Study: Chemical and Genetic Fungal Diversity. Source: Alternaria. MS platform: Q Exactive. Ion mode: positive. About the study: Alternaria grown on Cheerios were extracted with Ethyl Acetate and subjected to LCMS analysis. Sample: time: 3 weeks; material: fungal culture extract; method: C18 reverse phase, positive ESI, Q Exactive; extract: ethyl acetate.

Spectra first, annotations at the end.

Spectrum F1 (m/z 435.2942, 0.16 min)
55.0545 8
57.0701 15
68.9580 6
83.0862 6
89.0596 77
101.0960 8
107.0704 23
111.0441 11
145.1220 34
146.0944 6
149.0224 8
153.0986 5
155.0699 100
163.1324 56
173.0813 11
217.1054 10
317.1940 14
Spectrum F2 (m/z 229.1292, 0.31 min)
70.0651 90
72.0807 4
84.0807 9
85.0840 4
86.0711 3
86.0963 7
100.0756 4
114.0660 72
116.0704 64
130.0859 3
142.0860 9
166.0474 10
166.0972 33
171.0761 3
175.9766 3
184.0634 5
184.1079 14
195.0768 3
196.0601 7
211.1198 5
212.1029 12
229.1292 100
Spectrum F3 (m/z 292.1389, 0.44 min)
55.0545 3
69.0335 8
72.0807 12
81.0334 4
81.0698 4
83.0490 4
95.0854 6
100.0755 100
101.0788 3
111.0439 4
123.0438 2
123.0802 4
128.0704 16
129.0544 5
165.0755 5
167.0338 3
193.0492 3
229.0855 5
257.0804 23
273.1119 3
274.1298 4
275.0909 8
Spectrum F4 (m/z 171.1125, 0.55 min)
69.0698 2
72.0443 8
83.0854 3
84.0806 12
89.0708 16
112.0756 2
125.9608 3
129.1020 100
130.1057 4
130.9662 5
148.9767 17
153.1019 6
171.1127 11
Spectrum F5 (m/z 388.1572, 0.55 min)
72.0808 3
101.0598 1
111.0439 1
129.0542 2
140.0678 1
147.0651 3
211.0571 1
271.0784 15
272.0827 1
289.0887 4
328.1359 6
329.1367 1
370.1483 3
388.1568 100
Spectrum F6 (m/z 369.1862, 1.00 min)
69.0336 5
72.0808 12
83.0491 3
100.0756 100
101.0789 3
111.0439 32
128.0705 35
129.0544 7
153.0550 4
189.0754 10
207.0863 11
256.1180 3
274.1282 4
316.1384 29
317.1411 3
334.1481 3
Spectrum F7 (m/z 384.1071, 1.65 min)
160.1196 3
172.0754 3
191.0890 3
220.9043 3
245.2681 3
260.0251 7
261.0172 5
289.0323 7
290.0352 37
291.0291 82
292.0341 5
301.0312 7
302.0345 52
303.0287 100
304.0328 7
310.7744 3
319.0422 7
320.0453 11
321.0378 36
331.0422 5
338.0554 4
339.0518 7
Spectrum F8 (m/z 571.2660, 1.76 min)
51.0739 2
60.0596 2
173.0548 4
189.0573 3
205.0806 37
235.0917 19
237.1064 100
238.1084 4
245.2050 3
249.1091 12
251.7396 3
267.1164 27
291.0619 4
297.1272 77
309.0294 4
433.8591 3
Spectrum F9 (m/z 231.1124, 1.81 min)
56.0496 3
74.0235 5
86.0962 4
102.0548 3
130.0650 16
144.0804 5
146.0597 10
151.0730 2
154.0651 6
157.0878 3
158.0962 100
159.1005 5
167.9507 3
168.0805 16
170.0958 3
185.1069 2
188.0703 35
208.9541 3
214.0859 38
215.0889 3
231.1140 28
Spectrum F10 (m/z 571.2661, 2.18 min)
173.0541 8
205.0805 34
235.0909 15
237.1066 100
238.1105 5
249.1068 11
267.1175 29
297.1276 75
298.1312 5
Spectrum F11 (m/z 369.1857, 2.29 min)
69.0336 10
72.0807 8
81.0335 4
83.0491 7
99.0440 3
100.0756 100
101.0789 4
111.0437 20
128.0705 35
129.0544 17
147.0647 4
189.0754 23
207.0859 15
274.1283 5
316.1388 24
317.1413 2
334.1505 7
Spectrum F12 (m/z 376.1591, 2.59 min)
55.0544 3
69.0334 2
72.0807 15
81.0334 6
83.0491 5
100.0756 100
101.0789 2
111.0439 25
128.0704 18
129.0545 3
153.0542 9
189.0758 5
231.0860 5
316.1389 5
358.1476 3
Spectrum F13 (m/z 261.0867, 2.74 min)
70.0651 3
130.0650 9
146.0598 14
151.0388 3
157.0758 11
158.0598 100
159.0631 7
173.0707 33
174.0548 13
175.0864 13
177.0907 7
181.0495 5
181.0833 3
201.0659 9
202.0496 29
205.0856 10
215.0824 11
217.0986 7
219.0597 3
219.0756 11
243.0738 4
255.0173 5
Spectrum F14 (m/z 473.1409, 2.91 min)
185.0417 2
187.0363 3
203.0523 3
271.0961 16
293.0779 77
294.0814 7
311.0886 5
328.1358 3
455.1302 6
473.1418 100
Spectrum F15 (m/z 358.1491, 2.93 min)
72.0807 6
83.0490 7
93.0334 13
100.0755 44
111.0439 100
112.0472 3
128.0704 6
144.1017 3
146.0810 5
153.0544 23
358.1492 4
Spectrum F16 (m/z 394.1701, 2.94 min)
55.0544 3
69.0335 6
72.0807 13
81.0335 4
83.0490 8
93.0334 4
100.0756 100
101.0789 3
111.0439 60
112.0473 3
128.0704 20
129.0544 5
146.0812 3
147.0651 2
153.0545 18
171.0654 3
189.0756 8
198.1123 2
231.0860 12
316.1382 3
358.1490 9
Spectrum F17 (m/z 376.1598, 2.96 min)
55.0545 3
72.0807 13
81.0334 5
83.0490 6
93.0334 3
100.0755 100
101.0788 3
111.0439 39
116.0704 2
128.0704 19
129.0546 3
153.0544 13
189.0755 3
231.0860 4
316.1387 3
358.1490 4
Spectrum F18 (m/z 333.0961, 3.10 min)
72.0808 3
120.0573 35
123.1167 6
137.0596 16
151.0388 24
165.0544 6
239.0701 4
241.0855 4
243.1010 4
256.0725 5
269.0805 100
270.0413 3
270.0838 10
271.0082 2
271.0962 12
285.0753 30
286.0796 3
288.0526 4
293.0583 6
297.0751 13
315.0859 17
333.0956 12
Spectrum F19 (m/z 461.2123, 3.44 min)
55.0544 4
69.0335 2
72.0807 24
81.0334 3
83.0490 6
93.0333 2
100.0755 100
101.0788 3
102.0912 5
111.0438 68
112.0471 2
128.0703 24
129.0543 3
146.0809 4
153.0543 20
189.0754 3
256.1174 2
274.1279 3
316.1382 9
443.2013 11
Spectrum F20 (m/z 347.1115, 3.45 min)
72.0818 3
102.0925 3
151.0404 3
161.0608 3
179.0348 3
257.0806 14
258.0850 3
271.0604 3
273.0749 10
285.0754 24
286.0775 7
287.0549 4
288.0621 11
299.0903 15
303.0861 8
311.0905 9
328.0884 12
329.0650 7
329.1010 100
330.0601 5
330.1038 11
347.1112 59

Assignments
F1 (435.2942): C22H42O8, seen as [M+H]+. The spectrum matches Bis[2-(2-butoxyethoxy)ethyl] hexandioate, CCCCOCCOCCOC(=O)CCCCC(=O)OCCOCCOCCCC (MSI level 2). Stereochemistry is not determined.
Assigned peaks: 55.0545 C4H7+ | 57.0701 C4H9+ | 83.0862 C6H11+ | 89.0596 C4H9O2+ | 101.0960 C6H13O+ | 107.0704 C4H11O3+ | 111.0441 C6H7O2+ | 145.1220 C8H17O2+ | 155.0699 C8H11O3+ | 163.1324 C8H19O3+ | 173.0813 C8H13O4+
F2 (229.1292): C9H17N4O3+; most likely C9H16N4O3 as [M+H]+. No structure assigned.
Assigned peaks: 70.0651 C4H8N+ | 72.0807 C4H10N+ | 84.0807 C5H10N+ | 86.0963 C5H12N+ | 100.0756 C5H10NO+ | 114.0660 C4H8N3O+ | 116.0704 C5H10NO2+ | 142.0860 C7H12NO2+ (C2H5N3O lost) | 166.0972 C8H12N3O+ (CH5NO2 lost) | 184.1079 C8H14N3O2+ (CH3NO lost) | 212.1029 C9H14N3O3+ (NH3 lost) | 229.1292 C9H17N4O3+ precursor
Structure candidates for C9H16N4O3 [M+H]+, most likely first: CC1NC(=NCCCC(N)C(=O)O)N=C1O (35%) | CC1C(=O)NC(=N)N1CCCC(N)C(=O)O (6%) | not listed (59%)
F3 (292.1389): Composition C12H22NO7+; not identified further. Class: Carboxylic acids and derivatives.
Assigned peaks: 69.0335 C4H5O+ | 72.0807 C4H10N+ | 95.0854 C7H11+ | 100.0755 C5H10NO+ | 111.0439 C6H7O2+ | 123.0802 C8H11O+ | 128.0704 C6H10NO2+ | 129.0544 C6H9O3+ | 165.0755 C6H13O5+
F4 (171.1125): Composition C8H15N2O2+; not identified further.
Assigned peaks: 72.0443 C3H6NO+ (C5H9NO lost) | 84.0806 C5H10N+ (C3H5NO2 lost) | 89.0708 C3H9N2O+ (C5H6O lost) | 129.1020 C6H13N2O+ (C2H2O lost) | 153.1019 C8H13N2O+ (H2O lost) | 171.1127 C8H15N2O2+ precursor
F5 (388.1572): C15H27NNaO9+; most likely C15H27NO9 as [M+Na]+. No structure assigned. Class: Carboxylic acids and derivatives.
Assigned peaks: 72.0808 C4H10N+ | 101.0598 C5H9O2+ | 111.0439 C6H7O2+ | 129.0542 C6H9O3+ | 140.0678 C5H11NNaO2+ | 147.0651 C6H11O4+ | 211.0571 C8H12NaO5+ | 271.0784 C10H16NaO7+ | 289.0887 C10H18NaO8+ (C5H9NO lost) | 328.1359 C13H23NNaO7+ (C2H4O2 lost) | 388.1568 C15H27NNaO9+ precursor
F6 (369.1862): C14H29N2O9+; most likely C14H25NO9 as [M+NH4]+. No structure assigned.
Assigned peaks: 69.0336 C4H5O+ | 72.0808 C4H10N+ | 100.0756 C5H10NO+ | 111.0439 C6H7O2+ | 128.0705 C6H10NO2+ | 129.0544 C6H9O3+ | 189.0754 C8H13O5+ | 207.0863 C8H15O6+ | 274.1282 C12H20NO6+ (C2H9NO3 lost) | 316.1384 C14H22NO7+ (2 H2O + NH3 lost)
F7 (384.1071): No confident match or formula.
F8 (571.2660): Composition C18H36N12NaO8+; not identified further.
Assigned peaks: 205.0806 C6H10N6NaO+ | 237.1064 C7H14N6NaO2+
F9 (231.1124): Neutral formula C13H14N2O2 ([M+H]+); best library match Tetrahydroharman-3-carboxylic acid, SMILES CC1NC(C(=O)O)Cc2c1[nH]c1ccccc21.
Assigned peaks: 56.0496 C3H6N+ | 74.0235 C2H4NO2+ | 102.0548 C4H8NO2+ | 130.0650 C9H8N+ indolylmethyl (quinolinium) | 144.0804 C10H10N+ (C3H5NO2 lost) | 146.0597 C9H8NO+ (C4H7NO lost) | 154.0651 C11H8N+ (C2H7NO2 lost) | 158.0962 C11H12N+ (C2H3NO2 lost) | 168.0805 C12H10N+ (CH5NO2 lost) | 170.0958 C12H12N+ (CH3NO2 lost) | 185.1069 C12H13N2+ (CH2O2 lost) | 188.0703 C11H10NO2+ (C2H5N lost) | 214.0859 C13H12NO2+ (NH3 lost) | 231.1140 C13H15N2O2+ precursor
F10 (571.2661): Composition C18H36N12NaO8+; not identified further.
Assigned peaks: 205.0805 C6H10N6NaO+ | 235.0909 C7H12N6NaO2+ | 237.1066 C7H14N6NaO2+
F11 (369.1857): C14H29N2O9+; most likely C14H25NO9 as [M+NH4]+. No structure assigned. Class: Carboxylic acids and derivatives.
Assigned peaks: 69.0336 C4H5O+ | 72.0807 C4H10N+ | 83.0491 C5H7O+ | 100.0756 C5H10NO+ | 111.0437 C6H7O2+ | 128.0705 C6H10NO2+ | 129.0544 C6H9O3+ | 189.0754 C8H13O5+ | 207.0859 C8H15O6+ | 274.1283 C12H20NO6+ (C2H9NO3 lost) | 316.1388 C14H22NO7+ (2 H2O + NH3 lost)
F12 (376.1591): Composition C16H26NO9+; not identified further.
Assigned peaks: 72.0807 C4H10N+ | 81.0334 C5H5O+ | 83.0491 C5H7O+ | 100.0756 C5H10NO+ | 111.0439 C6H7O2+ | 128.0704 C6H10NO2+ | 153.0542 C8H9O3+ | 189.0758 C8H13O5+ | 231.0860 C10H15O6+ | 316.1389 C14H22NO7+ (C2H4O2 lost)
F13 (261.0867): C13H13N2O4+; most likely C13H12N2O4 as [M+H]+. No structure assigned.
Assigned peaks: 130.0650 C9H8N+ | 146.0598 C9H8NO+ | 157.0758 C10H9N2+ | 158.0598 C10H8NO+ | 173.0707 C10H9N2O+ (C3H4O3 lost) | 174.0548 C10H8NO2+ (C3H5NO2 lost) | 175.0864 C10H11N2O+ (C3H2O3 lost) | 177.0907 C11H13O2+ (C2N2O2 lost) | 181.0495 C9H9O4+ (C4H4N2 lost) | 201.0659 C11H9N2O2+ (C2H4O2 lost) | 202.0496 C11H8NO3+ (C2H5NO lost) | 205.0856 C12H13O3+ (CN2O lost) | 219.0756 C11H11N2O3+ (C2H2O lost)
F14 (473.1409): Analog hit: Geniposidic acid | O=C(O)C1=COC(OC2OC(CO)C(O)C(O)C2O)C2C(CO)=CCC12 | [M+Na]+ | delta +76.0313 | +C6H4. That gives C22H26O10 ([M+Na]+). The formula is firmer than the structure.
Assigned peaks: 185.0417 C6H10NaO5+ | 203.0523 C6H12NaO6+ | 293.0779 C16H14NaO4+ | 311.0886 C16H16NaO5+ | 455.1302 C22H24NaO9+ (H2O lost) | 473.1418 C22H26NaO10+ precursor
F15 (358.1491): Best ion formula, uncertain: C16H24NO8+.
Assigned peaks: 72.0807 C4H10N+ | 83.0490 C5H7O+ | 93.0334 C6H5O+ | 100.0755 C5H10NO+ | 111.0439 C6H7O2+ | 128.0704 C6H10NO2+ | 146.0810 C6H12NO3+ | 153.0544 C8H9O3+ | 358.1492 C16H24NO8+ precursor
F16 (394.1701): Composition C16H28NO10+; not identified further.
Assigned peaks: 69.0335 C4H5O+ | 72.0807 C4H10N+ | 83.0490 C5H7O+ | 100.0756 C5H10NO+ | 111.0439 C6H7O2+ | 128.0704 C6H10NO2+ | 129.0544 C6H9O3+ | 153.0545 C8H9O3+ | 189.0756 C8H13O5+ | 231.0860 C10H15O6+ | 358.1490 C16H24NO8+ (2 H2O lost)
F17 (376.1598): Composition C16H26NO9+; not identified further.
Assigned peaks: 72.0807 C4H10N+ | 81.0334 C5H5O+ | 83.0490 C5H7O+ | 100.0755 C5H10NO+ | 111.0439 C6H7O2+ | 128.0704 C6H10NO2+ | 153.0544 C8H9O3+ | 231.0860 C10H15O6+
F18 (333.0961): Composition C17H17O7+; not identified further.
Assigned peaks: 120.0573 C8H8O+• | 137.0596 C8H9O2+ | 151.0388 C8H7O3+ | 165.0544 C9H9O3+ | 241.0855 C15H13O3+ (C2H4O4 lost) | 243.1010 C15H15O3+ (C2H2O4 lost) | 269.0805 C16H13O4+ (CH2O2 + H2O lost) | 271.0962 C16H15O4+ (CH2O3 lost) | 285.0753 C16H13O5+ (CH4O2 lost) | 297.0751 C17H13O5+ (2 H2O lost) | 315.0859 C17H15O6+ (H2O lost) | 333.0956 C17H17O7+ precursor
F19 (461.2123): C20H33N2O10+; most likely C20H32N2O10 as [M+H]+. No structure assigned.
Assigned peaks: 72.0807 C4H10N+ | 83.0490 C5H7O+ | 100.0755 C5H10NO+ | 102.0912 C5H12NO+ | 111.0438 C6H7O2+ | 128.0703 C6H10NO2+ | 153.0543 C8H9O3+ | 316.1382 C14H22NO7+ | 443.2013 C20H31N2O9+ (H2O lost)
F20 (347.1115): C18H19O7+; most likely C18H18O7 as [M+H]+. No structure assigned.
Assigned peaks: 257.0806 C15H13O4+ (C3H6O3 lost) | 273.0749 C15H13O5+ (C3H6O2 lost) | 285.0754 C16H13O5+ (C2H6O2 lost) | 287.0549 C15H11O6+ (C3H8O lost) | 288.0621 C15H12O6+• | 299.0903 C17H15O5+ (CH4O2 lost) | 303.0861 C16H15O6+ (C2H4O lost) | 311.0905 C18H15O5+ (2 H2O lost) | 329.1010 C18H17O6+ (H2O lost) | 347.1112 C18H19O7+ precursor
